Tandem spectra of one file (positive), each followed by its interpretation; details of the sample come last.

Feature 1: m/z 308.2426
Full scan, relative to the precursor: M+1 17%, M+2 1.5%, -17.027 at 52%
m/z=291.216, i=19; m/z=286.043, i=6; m/z=285.047, i=28; m/z=284.046, i=4; m/z=267.036, i=6; m/z=263.027, i=12; m/z=262.031, i=60; m/z=261.030, i=10; m/z=244.021, i=9; m/z=220.021, i=9; m/z=157.122, i=31, annotation=C9H17O2+; m/z=117.091, i=7, annotation=C6H13O2+; m/z=115.076, i=12, annotation=C6H11O2+; m/z=101.096, i=5, annotation=C6H13O+; m/z=99.081, i=18, annotation=C6H11O+; m/z=97.065, i=3; m/z=81.070, i=7, annotation=C6H9+; m/z=75.045, i=5, annotation=C3H7O2+; m/z=59.050, i=35, annotation=C3H7O+; m/z=57.034, i=100, annotation=C3H5O+; m/z=53.003, i=7, annotation=C3HO+
Call: Likely formula C15H30O5 ([M+NH4]+, ion C15H34NO5+). Confidence 0.99. RT = 7 s Collision energy 35.

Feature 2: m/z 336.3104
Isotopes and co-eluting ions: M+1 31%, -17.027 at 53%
m/z=319.284, i=9; m/z=296.021, i=4; m/z=295.088, i=8; m/z=279.093, i=12; m/z=273.005, i=4; m/z=249.989, i=4; m/z=179.128, i=22, annotation=C8H19O4+; m/z=161.117, i=10, annotation=C8H17O3+; m/z=155.143, i=4; m/z=151.096, i=5, annotation=C6H15O4+; m/z=141.164, i=7, annotation=C10H21+; m/z=139.148, i=17, annotation=C10H19+; m/z=103.076, i=100, annotation=C5H11O2+; m/z=99.117, i=5, annotation=C7H15+; m/z=97.102, i=8, annotation=C7H13+; m/z=89.060, i=8; m/z=85.102, i=55, annotation=C6H13+; m/z=83.086, i=17, annotation=C6H11+; m/z=81.070, i=5, annotation=C6H9+; m/z=80.948, i=6; m/z=71.086, i=60, annotation=C5H11+; m/z=69.071, i=13, annotation=C5H9+; m/z=60.082, i=12; m/z=59.061, i=55; m/z=59.050, i=95, annotation=C3H7O+; m/z=57.071, i=45, annotation=C4H9+; m/z=57.034, i=6, annotation=C3H5O+; m/z=53.003, i=4, annotation=C3HO+
Call: Likely formula C18H38O4 ([M+NH4]+, ion C18H42NO4+). Confidence 0.92. RT = 27 s Collision energy 35.

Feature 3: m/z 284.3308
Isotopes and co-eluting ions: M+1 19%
m/z=284.331, i=100, annotation=precursor; m/z=85.102, i=1, annotation=C6H13+; m/z=71.086, i=2, annotation=C5H11+; m/z=60.082, i=15, annotation=C3H10N+; m/z=58.066, i=1, annotation=C3H8N+; m/z=57.071, i=3, annotation=C4H9+
Call: Likely formula C19H42N ([M]+, ion C19H42N+). Confidence 1.00. RT = 27 s Collision energy 35.
Ranked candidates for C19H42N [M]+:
cetrimonium, CCCCCCCCCCCCCCCC[N+](C)(C)C 14%
not listed 86%

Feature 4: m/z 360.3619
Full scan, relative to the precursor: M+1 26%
m/z=360.362, i=89, annotation=precursor; m/z=268.299, i=23; m/z=240.268, i=6, annotation=C16H34N+; m/z=221.016, i=5; m/z=165.051, i=3; m/z=142.035, i=5; m/z=119.086, i=52, annotation=C9H11+; m/z=104.993, i=3; m/z=91.055, i=100, annotation=C7H7+; m/z=83.061, i=4; m/z=58.066, i=36, annotation=C3H8N+
Call: Likely formula C25H46N ([M]+, ion C25H46N+). Confidence 0.95. RT = 29 s Collision energy 35.
Ranked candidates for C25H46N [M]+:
(4-ethylphenyl)methyl-dimethyl-tetradecylazanium, CCCCCCCCCCCCCC[N+](C)(C)Cc1ccc(CC)cc1 49%
Cetalkonium, CCCCCCCCCCCCCCCC[N+](C)(C)Cc1ccccc1 13%
not listed 38%

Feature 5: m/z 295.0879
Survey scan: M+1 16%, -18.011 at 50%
m/z=295.088, i=100, annotation=precursor; m/z=272.028, i=13; m/z=271.993, i=1; m/z=254.018, i=2; m/z=249.012, i=26; m/z=240.057, i=1; m/z=235.051, i=3; m/z=231.029, i=2; m/z=231.001, i=4; m/z=221.017, i=3; m/z=219.057, i=19, annotation=C12H12O2P+; m/z=217.041, i=37, annotation=C12H10O2P+; m/z=208.012, i=1; m/z=205.022, i=4; m/z=202.044, i=1; m/z=201.046, i=5; m/z=201.037, i=1; m/z=199.030, i=7; m/z=179.007, i=4; m/z=173.051, i=1; m/z=171.137, i=1; m/z=157.005, i=2; m/z=71.086, i=1; m/z=64.016, i=3; m/z=59.050, i=1; m/z=57.071, i=2
Call: Likely formula C18H15O2P ([M+H]+, ion C18H16O2P+). Class: Benzene and substituted derivatives. Confidence 0.92. RT = 37 s Collision energy 35.
Ranked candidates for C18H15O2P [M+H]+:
O=P(c1ccccc1)(c1ccccc1)c1ccccc1O 37%
Phenol, 4-(diphenylphosphinyl)-, O=P(c1ccccc1)(c1ccccc1)c1ccc(O)cc1 4%
c1ccc(P2(c3ccccc3)(c3ccccc3)OO2)cc1 3%
not listed 56%

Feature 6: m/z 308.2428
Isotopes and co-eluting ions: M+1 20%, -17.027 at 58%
m/z=291.216, i=30, annotation=C15H31O5+; m/z=285.845, i=3; m/z=285.047, i=6; m/z=263.028, i=4; m/z=262.031, i=13; m/z=181.988, i=8; m/z=175.133, i=4; m/z=158.972, i=9; m/z=157.122, i=47, annotation=C9H17O2+; m/z=140.962, i=7; m/z=117.091, i=9, annotation=C6H13O2+; m/z=115.076, i=13, annotation=C6H11O2+; m/z=112.967, i=5; m/z=101.096, i=6, annotation=C6H13O+; m/z=99.081, i=24, annotation=C6H11O+; m/z=96.972, i=4; m/z=81.070, i=7, annotation=C6H9+; m/z=80.949, i=4; m/z=75.045, i=3; m/z=59.050, i=34, annotation=C3H7O+; m/z=57.034, i=100, annotation=C3H5O+; m/z=53.003, i=7, annotation=C3HO+
Call: Likely formula C15H30O5 ([M+NH4]+, ion C15H34NO5+). Confidence 0.94. RT = 53 s Collision energy 35.
Ranked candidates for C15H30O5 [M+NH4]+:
C=CCOCC(C)OCC(C)OCC(C)OCC(C)O 43%
2-[2-[2-(2-prop-2-enoxypropoxy)propoxy]propoxy]propan-1-ol, C=CCOC(C)COC(C)COC(C)COC(C)CO 9%
CC1COC(C)COC(C)COC(C)COC(C)CO1 (in silico) 3%
not listed 45%

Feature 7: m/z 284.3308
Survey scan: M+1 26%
m/z=284.331, i=100, annotation=precursor; m/z=201.975, i=1; m/z=85.102, i=1, annotation=C6H13+; m/z=71.086, i=3, annotation=C5H11+; m/z=60.082, i=19, annotation=C3H10N+; m/z=58.066, i=1, annotation=C3H8N+; m/z=57.071, i=4, annotation=C4H9+
Call: Likely formula C19H42N ([M]+, ion C19H42N+). Confidence 1.00. RT = 84 s Collision energy 35.
Ranked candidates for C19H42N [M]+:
cetrimonium, CCCCCCCCCCCCCCCC[N+](C)(C)C 14%
not listed 86%

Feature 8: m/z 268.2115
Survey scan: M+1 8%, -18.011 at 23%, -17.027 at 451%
m/z=251.185, i=28, annotation=C12H27O5+; m/z=245.986, i=7; m/z=222.970, i=10; m/z=221.982, i=3; m/z=181.029, i=4; m/z=175.133, i=5, annotation=C9H19O3+; m/z=158.012, i=4; m/z=117.091, i=29, annotation=C6H13O2+; m/z=116.986, i=4; m/z=101.096, i=3; m/z=98.976, i=5; m/z=90.977, i=4; m/z=89.060, i=3; m/z=84.960, i=5; m/z=71.086, i=3; m/z=59.050, i=100, annotation=C3H7O+; m/z=57.071, i=3; m/z=57.034, i=6, annotation=C3H5O+
Call: Likely formula C12H26O5 ([M+NH4]+, ion C12H30NO5+). Confidence 0.97. RT = 86 s Collision energy 35.
Ranked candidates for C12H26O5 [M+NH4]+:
Tetrapropylene glycol, CC(O)COC(C)COC(C)COC(C)CO 30%
3-[3-[3-(3-hydroxypropoxy)propoxy]propoxy]propan-1-ol, OCCCOCCCOCCCOCCCO 26%
CC(O)COCC(C)OC(C)COCC(C)O 4%
not listed 40%

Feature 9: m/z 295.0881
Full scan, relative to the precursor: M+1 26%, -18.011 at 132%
m/z=295.088, i=100, annotation=precursor; m/z=273.915, i=1; m/z=272.029, i=3; m/z=249.936, i=3; m/z=249.012, i=6; m/z=248.977, i=1; m/z=248.310, i=1; m/z=235.052, i=3; m/z=231.029, i=2; m/z=221.942, i=1; m/z=219.057, i=17, annotation=C12H12O2P+; m/z=217.041, i=27, annotation=C12H10O2P+; m/z=208.012, i=1; m/z=205.023, i=1; m/z=202.045, i=2; m/z=201.046, i=2; m/z=201.038, i=1; m/z=199.030, i=4; m/z=195.985, i=1; m/z=193.947, i=2; m/z=185.042, i=1; m/z=171.138, i=1; m/z=157.005, i=1; m/z=64.016, i=2; m/z=59.050, i=2
Call: Likely formula C18H15O2P ([M+H]+, ion C18H16O2P+). Confidence 0.92. RT = 113 s Collision energy 35.
Ranked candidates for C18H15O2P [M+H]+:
O=P(c1ccccc1)(c1ccccc1)c1ccccc1O 37%
Phenol, 4-(diphenylphosphinyl)-, O=P(c1ccccc1)(c1ccccc1)c1ccc(O)cc1 4%
c1ccc(P2(c3ccccc3)(c3ccccc3)OO2)cc1 3%
not listed 56%

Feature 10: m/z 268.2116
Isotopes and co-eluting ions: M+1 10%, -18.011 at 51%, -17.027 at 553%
m/z=251.185, i=32, annotation=C12H27O5+; m/z=245.986, i=4; m/z=222.970, i=7; m/z=221.982, i=3; m/z=181.028, i=4; m/z=175.133, i=7, annotation=C9H19O3+; m/z=140.002, i=3; m/z=117.091, i=24, annotation=C6H13O2+; m/z=98.976, i=5; m/z=89.060, i=4; m/z=59.050, i=100, annotation=C3H7O+; m/z=57.071, i=3; m/z=57.034, i=5, annotation=C3H5O+
Call: Likely formula C12H26O5 ([M+NH4]+, ion C12H30NO5+). Confidence 0.98. RT = 133 s Collision energy 35.
Ranked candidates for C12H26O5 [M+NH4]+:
Tetrapropylene glycol, CC(O)COC(C)COC(C)COC(C)CO 30%
3-[3-[3-(3-hydroxypropoxy)propoxy]propoxy]propan-1-ol, OCCCOCCCOCCCOCCCO 26%
CC(O)COCC(C)OC(C)COCC(C)O 4%
not listed 40%

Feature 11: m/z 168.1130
m/z=168.113, i=49, annotation=precursor; m/z=140.118, i=100, annotation=C7H14N3+; m/z=127.954, i=6; m/z=127.123, i=5; m/z=127.073, i=4; m/z=123.092, i=75, annotation=C7H11N2+; m/z=111.092, i=8, annotation=C6H11N2+; m/z=106.050, i=3; m/z=89.060, i=5; m/z=84.081, i=5, annotation=C5H10N+
Call: The ion is C8H14N3O+. Confidence 0.95. RT = 255 s Collision energy 35.

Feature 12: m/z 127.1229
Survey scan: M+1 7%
m/z=127.123, i=16, annotation=precursor; m/z=84.081, i=100, annotation=C5H10N+; m/z=58.066, i=8, annotation=C3H8N+
Call: The ion is C7H15N2+. Confidence 1.00. RT = 272 s Collision energy 35.

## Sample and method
Acquired on: Thermo Q Exactive Orbitrap
Study design: Retinal metabolite changes in transgenic Xenopus laevis after optic nerve crush injury, compared with sham surgery and uninjured contralateral controls. Retinas were sampled 12 and 27 days after injury, with pooled retinas per sample.
Run type: blank
Project: Metabolomic analysis of Axon Regeneration in Xenopus laevis Retina
